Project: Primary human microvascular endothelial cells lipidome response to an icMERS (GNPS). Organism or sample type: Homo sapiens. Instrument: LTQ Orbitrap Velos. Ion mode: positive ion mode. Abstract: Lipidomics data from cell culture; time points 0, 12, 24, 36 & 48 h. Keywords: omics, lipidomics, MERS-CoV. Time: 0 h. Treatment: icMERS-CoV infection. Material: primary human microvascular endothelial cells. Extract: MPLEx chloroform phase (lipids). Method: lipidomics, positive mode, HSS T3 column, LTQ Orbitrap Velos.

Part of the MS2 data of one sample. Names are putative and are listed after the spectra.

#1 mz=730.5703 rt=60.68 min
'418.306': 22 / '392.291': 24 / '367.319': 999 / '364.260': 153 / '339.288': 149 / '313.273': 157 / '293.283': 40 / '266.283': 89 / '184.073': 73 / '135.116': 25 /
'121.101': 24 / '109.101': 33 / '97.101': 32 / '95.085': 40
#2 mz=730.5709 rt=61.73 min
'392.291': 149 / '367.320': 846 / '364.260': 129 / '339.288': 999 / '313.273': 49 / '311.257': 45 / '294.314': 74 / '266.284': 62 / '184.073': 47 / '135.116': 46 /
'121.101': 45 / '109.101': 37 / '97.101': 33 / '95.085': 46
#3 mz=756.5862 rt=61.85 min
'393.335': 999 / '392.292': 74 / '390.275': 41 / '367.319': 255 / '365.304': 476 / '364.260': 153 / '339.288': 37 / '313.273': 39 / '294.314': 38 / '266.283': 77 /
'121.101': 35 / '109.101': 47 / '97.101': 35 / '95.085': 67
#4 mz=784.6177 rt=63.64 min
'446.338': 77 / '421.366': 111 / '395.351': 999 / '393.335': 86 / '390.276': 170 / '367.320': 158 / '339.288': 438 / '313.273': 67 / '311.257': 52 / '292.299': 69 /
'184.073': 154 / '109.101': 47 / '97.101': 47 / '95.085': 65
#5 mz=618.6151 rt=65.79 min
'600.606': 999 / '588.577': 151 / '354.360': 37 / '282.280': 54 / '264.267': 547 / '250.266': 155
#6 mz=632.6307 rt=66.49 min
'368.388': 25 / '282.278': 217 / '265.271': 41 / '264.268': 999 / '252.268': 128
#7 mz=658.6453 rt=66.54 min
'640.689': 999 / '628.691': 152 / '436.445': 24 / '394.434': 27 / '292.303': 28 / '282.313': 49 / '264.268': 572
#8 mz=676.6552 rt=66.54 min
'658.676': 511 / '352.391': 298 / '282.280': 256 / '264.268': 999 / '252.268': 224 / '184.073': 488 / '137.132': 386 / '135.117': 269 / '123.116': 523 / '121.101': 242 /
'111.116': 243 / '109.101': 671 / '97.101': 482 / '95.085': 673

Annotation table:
1 (730.5703): PE O-36:2, C41H80NO7P, [M+H]+ (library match). Only the total of carbons and double bonds is known.
Assigned peaks: 95.085 C7H11+; 97.101 C7H13+; 109.101 C8H13+; 121.101 C9H13+; 135.116 C10H15+; 184.073 C5H15NO4P+; 266.283 C18H36N+; 293.283 C20H37O+; 313.273 C19H37O3+; 339.288 C21H39O3+; 364.260 C18H39NO4P+; 367.319 C23H43O3+; 392.291 C20H43NO4P+; 418.306 C22H45NO4P+
2 (730.5709): C41H80NO7P, seen as [M+H]+: PE O-36:2. Sum composition; the individual chains are not resolved.
Assigned peaks: 95.085 C7H11+; 97.101 C7H13+; 109.101 C8H13+; 121.101 C9H13+; 135.116 C10H15+; 184.073 C5H15NO4P+; 266.284 C18H36N+; 294.314 C20H40N+; 313.273 C19H37O3+; 339.288 C21H39O3+; 367.320 C23H43O3+
3 (756.5862): Best formula C43H82NO7P as [M+H]+; not identified further.
Assigned peaks: 95.085 C7H11+; 109.101 C8H13+; 266.283 C18H36N+; 364.260 C18H39NO4P+; 365.304 C23H41O3+; 367.319 C23H43O3+; 390.275 C20H41NO4P+; 393.335 C25H45O3+
4 (784.6177): Tentative: PE O-40:3 (C45H86NO7P, [M+H]+). Only the total of carbons and double bonds is known.
Assigned peaks: 95.085 C7H11+; 97.101 C7H13+; 109.101 C8H13+; 292.299 C20H38N+; 339.288 C21H39O3+; 367.320 C23H43O3+; 393.335 C25H45O3+; 395.351 C25H47O3+; 421.366 C27H49O3+
5 (618.6151): Head-group and chain ions give ceramide: Cer 18:1;O2/23:0, C41H81NO3, [M+H-H2O]+. Double-bond positions are not determined.
Assigned peaks: 264.267 C18H34N+; 600.606 C41H78NO+ (loss of H2O)
6 (632.6307): Level 3: Cer 18:1;O2/24:0 | C42H83NO3 | [M+H-H2O]+. Double-bond positions are not determined.
Assigned peaks: 252.268 C17H34N+; 264.268 C18H34N+; 282.278 C18H36NO+
7 (658.6453): Level 3: Cer 18:1;O2/26:1 | C44H85NO3 | [M+H-H2O]+. Double-bond positions are not determined.
Assigned peaks: 264.268 C18H34N+
8 (676.6552): Fragments are those of a ceramide. Mass fits Cer 18:1;O2/26:1, C44H85NO3, as [M+H]+. Double-bond positions are not determined.
Assigned peaks: 95.085 C7H11+; 97.101 C7H13+; 109.101 C8H13+; 111.116 C8H15+; 121.101 C9H13+; 123.116 C9H15+; 135.117 C10H15+; 137.132 C10H17+; 252.268 C17H34N+; 264.268 C18H34N+; 352.391 C24H50N+
